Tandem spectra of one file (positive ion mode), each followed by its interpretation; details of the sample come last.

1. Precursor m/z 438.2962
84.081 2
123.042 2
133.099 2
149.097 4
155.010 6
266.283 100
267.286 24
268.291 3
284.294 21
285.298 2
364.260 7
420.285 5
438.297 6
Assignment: Tentative: LPE O-16:1 (C21H44NO6P, [M+H]+). Compound class: ether lysophosphatidylethanolamine. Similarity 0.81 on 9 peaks. Eluted at 400 s.
Annotated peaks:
84.081: C5H10N+
155.010: C3H8O5P+
266.283: C18H36N+
284.294: C18H38NO+
364.260: C18H39NO4P+
420.285: C21H43NO5P+
438.297: precursor

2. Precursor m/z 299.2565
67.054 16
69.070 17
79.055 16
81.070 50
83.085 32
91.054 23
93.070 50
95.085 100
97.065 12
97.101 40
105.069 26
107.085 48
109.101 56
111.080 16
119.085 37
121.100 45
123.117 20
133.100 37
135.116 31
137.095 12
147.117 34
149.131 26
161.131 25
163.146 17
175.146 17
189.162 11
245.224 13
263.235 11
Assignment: The ion is C18H35O3+. Estimated probability 1.00. Eluted at 401 s.
Annotated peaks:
67.054: C5H7+
69.070: C5H9+
79.055: C6H7+
81.070: C6H9+
83.085: C6H11+
91.054: C7H7+
93.070: C7H9+
95.085: C7H11+
97.065: C6H9O+
97.101: C7H13+
105.069: C8H9+
107.085: C8H11+
109.101: C8H13+
111.080: C7H11O+
119.085: C9H11+
121.100: C9H13+
123.117: C9H15+
133.100: C10H13+
135.116: C10H15+
137.095: C9H13O+
147.117: C11H15+
149.131: C11H17+
161.131: C12H17+
245.224: C18H29+
263.235: C18H31O+

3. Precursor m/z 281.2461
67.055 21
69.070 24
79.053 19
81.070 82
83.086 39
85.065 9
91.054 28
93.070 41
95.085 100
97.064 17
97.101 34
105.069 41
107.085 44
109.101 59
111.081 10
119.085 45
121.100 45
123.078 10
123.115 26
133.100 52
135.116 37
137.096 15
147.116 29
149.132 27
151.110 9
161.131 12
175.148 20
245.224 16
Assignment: The ion is C18H33O2+. Likely class: Fatty Acyls. Estimated probability 1.00. Eluted at 402 s.
Annotated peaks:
67.055: C5H7+
69.070: C5H9+
79.053: C6H7+
81.070: C6H9+
83.086: C6H11+
85.065: C5H9O+
91.054: C7H7+
93.070: C7H9+
95.085: C7H11+
97.064: C6H9O+
97.101: C7H13+
105.069: C8H9+
107.085: C8H11+
109.101: C8H13+
111.081: C7H11O+
119.085: C9H11+
121.100: C9H13+
133.100: C10H13+
135.116: C10H15+
137.096: C9H13O+
147.116: C11H15+
149.132: C11H17+
245.224: C18H29+

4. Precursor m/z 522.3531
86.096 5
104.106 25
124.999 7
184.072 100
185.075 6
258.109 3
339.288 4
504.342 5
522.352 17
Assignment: Fragments are those of a lysophosphatidylcholine. Mass fits LPC 18:1, C26H52NO7P, as [M+H]+. Eluted at 405 s.
Annotated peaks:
86.096: C5H12N+
104.106: C5H14NO+
124.999: C2H6O4P+
184.072: C5H15NO4P+
504.342: C26H51NO6P+
522.352: precursor

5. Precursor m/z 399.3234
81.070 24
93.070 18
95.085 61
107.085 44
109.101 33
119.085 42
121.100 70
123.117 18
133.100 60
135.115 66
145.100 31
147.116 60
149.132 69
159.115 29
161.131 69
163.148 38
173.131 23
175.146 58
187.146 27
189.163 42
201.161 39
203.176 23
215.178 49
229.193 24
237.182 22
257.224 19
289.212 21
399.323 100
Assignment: The ion is C27H43O2+. Likely class: Steroids and steroid derivatives. Estimated probability 1.00. Eluted at 415 s.
Annotated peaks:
81.070: C6H9+
93.070: C7H9+
95.085: C7H11+
107.085: C8H11+
109.101: C8H13+
119.085: C9H11+
121.100: C9H13+
123.117: C9H15+
133.100: C10H13+
135.115: C10H15+
145.100: C11H13+
147.116: C11H15+
149.132: C11H17+
159.115: C12H15+
161.131: C12H17+
163.148: C12H19+
173.131: C13H17+
187.146: C14H19+
189.163: C14H21+
215.178: C16H23+
229.193: C17H25+
237.182: C15H25O2+
257.224: C19H29+
399.323: precursor

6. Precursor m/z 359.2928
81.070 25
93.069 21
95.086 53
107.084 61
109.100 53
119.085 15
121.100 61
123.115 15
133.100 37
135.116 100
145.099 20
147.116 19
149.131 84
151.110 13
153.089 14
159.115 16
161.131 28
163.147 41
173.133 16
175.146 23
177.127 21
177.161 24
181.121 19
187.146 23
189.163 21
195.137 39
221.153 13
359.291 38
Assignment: The ion is C24H39O2+. Likely class: Steroids and steroid derivatives. Estimated probability 1.00. Eluted at 416 s.
Annotated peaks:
81.070: C6H9+
93.069: C7H9+
95.086: C7H11+
107.084: C8H11+
109.100: C8H13+
119.085: C9H11+
121.100: C9H13+
133.100: C10H13+
135.116: C10H15+
147.116: C11H15+
149.131: C11H17+
151.110: C10H15O+
159.115: C12H15+
161.131: C12H17+
163.147: C12H19+
173.133: C13H17+
175.146: C13H19+
177.127: C12H17O+
181.121: C11H17O2+
187.146: C14H19+
189.163: C14H21+
195.137: C12H19O2+
221.153: C14H21O2+
359.291: precursor

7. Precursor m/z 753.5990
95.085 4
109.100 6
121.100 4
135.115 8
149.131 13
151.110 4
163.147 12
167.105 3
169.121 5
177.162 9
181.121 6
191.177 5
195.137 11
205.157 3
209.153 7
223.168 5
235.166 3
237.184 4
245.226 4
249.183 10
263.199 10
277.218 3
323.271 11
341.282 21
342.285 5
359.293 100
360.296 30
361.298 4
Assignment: The ion is C48H81O6+. Likely class: Steroids and steroid derivatives. Estimated probability 1.00. Eluted at 418 s.
Annotated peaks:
109.100: C8H13+
135.115: C10H15+
149.131: C11H17+
163.147: C12H19+
169.121: C10H17O2+
177.162: C13H21+
181.121: C11H17O2+
195.137: C12H19O2+
209.153: C13H21O2+
223.168: C14H23O2+
245.226: C18H29+
249.183: C16H25O2+
263.199: C17H27O2+
323.271: C24H35+
341.282: C24H37O+
359.293: C24H39O2+

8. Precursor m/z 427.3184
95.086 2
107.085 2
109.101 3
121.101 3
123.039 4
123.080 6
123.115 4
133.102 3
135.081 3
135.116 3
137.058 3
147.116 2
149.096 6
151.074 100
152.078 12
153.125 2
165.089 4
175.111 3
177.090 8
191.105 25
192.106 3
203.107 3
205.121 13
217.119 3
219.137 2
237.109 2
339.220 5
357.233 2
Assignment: Tentative composition C28H43O3+. Estimated probability 0.82. Eluted at 428 s.
Annotated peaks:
123.080: C8H11O+
149.096: C10H13O+
151.074: C9H11O2+
177.090: C11H13O2+
191.105: C12H15O2+
205.121: C13H17O2+
Chance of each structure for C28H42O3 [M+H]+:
0.30 13'-Hydroxy-gamma-tocotrienol, CC(=CCCC(C)=CCCC(C)=CCCC1(C)CCc2cc(O)c(C)c(C)c2O1)CO
0.70 other

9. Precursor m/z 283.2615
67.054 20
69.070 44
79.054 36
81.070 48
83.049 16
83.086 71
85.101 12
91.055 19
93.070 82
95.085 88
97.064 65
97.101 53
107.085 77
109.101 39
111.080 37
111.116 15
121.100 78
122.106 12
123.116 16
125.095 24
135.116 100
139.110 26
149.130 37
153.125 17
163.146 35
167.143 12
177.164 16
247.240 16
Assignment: Likely formula C18H34O2 ([M+H]+, ion C18H35O2+). Likely class: Fatty Acyls. Estimated probability 0.86. Eluted at 429 s.
Annotated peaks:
67.054: C5H7+
69.070: C5H9+
79.054: C6H7+
81.070: C6H9+
83.049: C5H7O+
83.086: C6H11+
85.101: C6H13+
91.055: C7H7+
93.070: C7H9+
95.085: C7H11+
97.064: C6H9O+
97.101: C7H13+
107.085: C8H11+
109.101: C8H13+
111.080: C7H11O+
111.116: C8H15+
121.100: C9H13+
123.116: C9H15+
125.095: C8H13O+
135.116: C10H15+
139.110: C9H15O+
167.143: C11H19O+
247.240: C18H31+

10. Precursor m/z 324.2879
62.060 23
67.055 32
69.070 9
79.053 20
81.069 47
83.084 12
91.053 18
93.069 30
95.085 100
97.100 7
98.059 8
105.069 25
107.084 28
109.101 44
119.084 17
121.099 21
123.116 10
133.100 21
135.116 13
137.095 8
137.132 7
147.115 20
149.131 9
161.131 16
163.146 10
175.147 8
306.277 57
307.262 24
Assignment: The ion is C20H38NO2+. Estimated probability 1.00. Eluted at 433 s.
Annotated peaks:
62.060: C2H8NO+
67.055: C5H7+
69.070: C5H9+
79.053: C6H7+
81.069: C6H9+
91.053: C7H7+
93.069: C7H9+
95.085: C7H11+
97.100: C7H13+
98.059: C5H8NO+
105.069: C8H9+
107.084: C8H11+
109.101: C8H13+
119.084: C9H11+
121.099: C9H13+
123.116: C9H15+
133.100: C10H13+
135.116: C10H15+
137.095: C9H13O+
137.132: C10H17+
161.131: C12H17+
175.147: C13H19+
306.277: C20H36NO+
307.262: C20H35O2+

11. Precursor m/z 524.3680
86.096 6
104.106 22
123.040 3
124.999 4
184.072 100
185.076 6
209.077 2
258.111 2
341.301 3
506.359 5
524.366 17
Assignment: Level 3: LPC 18:0 | C26H54NO7P | [M+H]+. The spectrum gives chain length, not branching or attachment site. Eluted at 434 s.
Annotated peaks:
86.096: C5H12N+
104.106: C5H14NO+
184.072: C5H15NO4P+
506.359: C26H53NO6P+
524.366: precursor

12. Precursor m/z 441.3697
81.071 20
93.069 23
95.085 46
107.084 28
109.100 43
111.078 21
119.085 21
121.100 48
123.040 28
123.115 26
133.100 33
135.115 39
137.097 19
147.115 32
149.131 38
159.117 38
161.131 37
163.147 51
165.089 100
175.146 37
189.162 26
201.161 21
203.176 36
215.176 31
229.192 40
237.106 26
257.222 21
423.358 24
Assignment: The ion is C30H49O2+. Likely class: Prenol lipids. Estimated probability 0.96. Eluted at 444 s.
Annotated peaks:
93.069: C7H9+
95.085: C7H11+
107.084: C8H11+
109.100: C8H13+
119.085: C9H11+
121.100: C9H13+
133.100: C10H13+
135.115: C10H15+
137.097: C9H13O+
147.115: C11H15+
149.131: C11H17+
159.117: C12H15+
161.131: C12H17+
163.147: C12H19+
165.089: C10H13O2+
189.162: C14H21+
201.161: C15H21+
423.358: C30H47O+

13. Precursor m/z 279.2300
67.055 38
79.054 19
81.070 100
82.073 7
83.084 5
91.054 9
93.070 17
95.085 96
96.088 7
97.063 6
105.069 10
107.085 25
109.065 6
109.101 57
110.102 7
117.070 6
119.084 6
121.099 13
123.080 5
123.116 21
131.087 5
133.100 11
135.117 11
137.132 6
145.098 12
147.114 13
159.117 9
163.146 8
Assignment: The ion is C18H31O2+. Likely class: Fatty Acyls. Estimated probability 1.00. Eluted at 457 s.
Annotated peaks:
67.055: C5H7+
79.054: C6H7+
81.070: C6H9+
91.054: C7H7+
93.070: C7H9+
95.085: C7H11+
97.063: C6H9O+
105.069: C8H9+
107.085: C8H11+
109.065: C7H9O+
109.101: C8H13+
117.070: C9H9+
123.080: C8H11O+
123.116: C9H15+
133.100: C10H13+
135.117: C10H15+
137.132: C10H17+
163.146: C12H19+

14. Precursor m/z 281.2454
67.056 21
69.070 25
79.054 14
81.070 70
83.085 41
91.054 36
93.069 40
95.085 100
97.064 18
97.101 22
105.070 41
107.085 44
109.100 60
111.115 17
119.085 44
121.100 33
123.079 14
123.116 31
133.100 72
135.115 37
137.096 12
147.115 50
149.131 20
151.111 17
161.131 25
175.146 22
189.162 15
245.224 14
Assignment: The ion is C18H33O2+. Likely class: Fatty Acyls. Estimated probability 1.00. Eluted at 480 s.
Annotated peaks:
69.070: C5H9+
79.054: C6H7+
81.070: C6H9+
83.085: C6H11+
91.054: C7H7+
93.069: C7H9+
95.085: C7H11+
97.064: C6H9O+
97.101: C7H13+
105.070: C8H9+
107.085: C8H11+
109.100: C8H13+
111.115: C8H15+
119.085: C9H11+
121.100: C9H13+
123.079: C8H11O+
123.116: C9H15+
133.100: C10H13+
137.096: C9H13O+
147.115: C11H15+
151.111: C10H15O+
245.224: C18H29+

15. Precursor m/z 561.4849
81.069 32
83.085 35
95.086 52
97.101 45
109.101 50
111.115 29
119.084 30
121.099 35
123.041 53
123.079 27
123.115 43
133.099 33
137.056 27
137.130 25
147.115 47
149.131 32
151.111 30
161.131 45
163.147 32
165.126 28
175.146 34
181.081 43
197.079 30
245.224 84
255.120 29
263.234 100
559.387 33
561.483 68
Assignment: The ion is C36H65O4+. Likely class: Fatty Acyls. Estimated probability 1.00. Eluted at 481 s.
Annotated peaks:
81.069: C6H9+
83.085: C6H11+
95.086: C7H11+
97.101: C7H13+
109.101: C8H13+
111.115: C8H15+
119.084: C9H11+
121.099: C9H13+
123.079: C8H11O+
123.115: C9H15+
149.131: C11H17+
151.111: C10H15O+
161.131: C12H17+
163.147: C12H19+
165.126: C11H17O+
197.079: C10H13O4+
245.224: C18H29+
263.234: C18H31O+
561.483: precursor

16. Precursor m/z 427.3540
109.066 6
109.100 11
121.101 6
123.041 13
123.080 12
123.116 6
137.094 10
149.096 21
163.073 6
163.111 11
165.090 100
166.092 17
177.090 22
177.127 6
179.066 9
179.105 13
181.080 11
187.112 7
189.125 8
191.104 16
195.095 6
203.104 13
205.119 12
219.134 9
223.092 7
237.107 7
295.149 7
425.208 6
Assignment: The ion is C29H47O2+. Estimated probability 0.94. Eluted at 492 s.
Annotated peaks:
109.066: C7H9O+
109.100: C8H13+
121.101: C9H13+
123.080: C8H11O+
123.116: C9H15+
137.094: C9H13O+
149.096: C10H13O+
163.073: C10H11O2+
163.111: C11H15O+
165.090: C10H13O2+
177.090: C11H13O2+
177.127: C12H17O+
187.112: C13H15O+
189.125: C13H17O+
203.104: C13H15O2+
Chance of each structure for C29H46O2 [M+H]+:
0.48 CC(C)=CCCC(C)=CCCC(C)CCCC1(C)CCc2c(C)c(O)c(C)c(C)c2O1
0.52 other

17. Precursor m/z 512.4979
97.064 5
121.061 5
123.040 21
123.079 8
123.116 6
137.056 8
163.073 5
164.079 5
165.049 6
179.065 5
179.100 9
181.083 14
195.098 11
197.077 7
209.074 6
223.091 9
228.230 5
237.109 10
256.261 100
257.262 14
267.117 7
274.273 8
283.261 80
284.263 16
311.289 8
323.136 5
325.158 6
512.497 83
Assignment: No annotation. Eluted at 545 s.

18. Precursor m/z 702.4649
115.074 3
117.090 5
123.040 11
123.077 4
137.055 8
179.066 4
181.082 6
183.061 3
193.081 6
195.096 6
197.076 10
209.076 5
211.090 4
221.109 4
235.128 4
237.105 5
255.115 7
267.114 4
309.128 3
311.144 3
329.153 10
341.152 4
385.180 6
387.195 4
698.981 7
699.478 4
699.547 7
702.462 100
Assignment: No confident match or formula. Eluted at 595 s.

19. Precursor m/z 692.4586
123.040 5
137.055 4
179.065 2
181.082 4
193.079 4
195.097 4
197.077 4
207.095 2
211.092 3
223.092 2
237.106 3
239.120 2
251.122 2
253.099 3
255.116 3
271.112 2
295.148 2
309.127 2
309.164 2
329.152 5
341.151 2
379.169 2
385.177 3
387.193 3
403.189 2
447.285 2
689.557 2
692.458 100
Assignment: Unknown. Eluted at 611 s.

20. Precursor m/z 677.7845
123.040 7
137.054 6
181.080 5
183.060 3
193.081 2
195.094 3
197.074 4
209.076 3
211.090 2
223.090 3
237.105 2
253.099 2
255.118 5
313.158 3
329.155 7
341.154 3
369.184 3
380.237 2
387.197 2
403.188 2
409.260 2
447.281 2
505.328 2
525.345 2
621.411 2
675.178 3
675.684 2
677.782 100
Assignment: No annotation. Eluted at 615 s.

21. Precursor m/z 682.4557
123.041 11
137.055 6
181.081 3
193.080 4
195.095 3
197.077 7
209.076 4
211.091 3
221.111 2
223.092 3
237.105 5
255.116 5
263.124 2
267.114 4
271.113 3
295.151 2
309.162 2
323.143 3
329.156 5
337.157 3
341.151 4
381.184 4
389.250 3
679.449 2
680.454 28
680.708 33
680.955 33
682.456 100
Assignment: No confident match or formula. Eluted at 631 s.

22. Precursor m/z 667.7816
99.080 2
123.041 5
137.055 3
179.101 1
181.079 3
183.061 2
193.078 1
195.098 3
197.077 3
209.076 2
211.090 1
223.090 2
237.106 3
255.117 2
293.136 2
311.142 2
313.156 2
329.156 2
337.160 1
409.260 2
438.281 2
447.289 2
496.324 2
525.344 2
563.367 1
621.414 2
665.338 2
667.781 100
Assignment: Not annotated. Eluted at 633 s.

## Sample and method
Organism: Mus musculus
Instrument: maXis
Preparation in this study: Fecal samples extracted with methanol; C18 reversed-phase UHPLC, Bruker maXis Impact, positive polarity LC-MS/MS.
Extract: methanol
Method: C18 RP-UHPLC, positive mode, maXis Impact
Material: feces
Dataset: SEED Mouse Fecal
Keywords: mouse, fecal, SEED
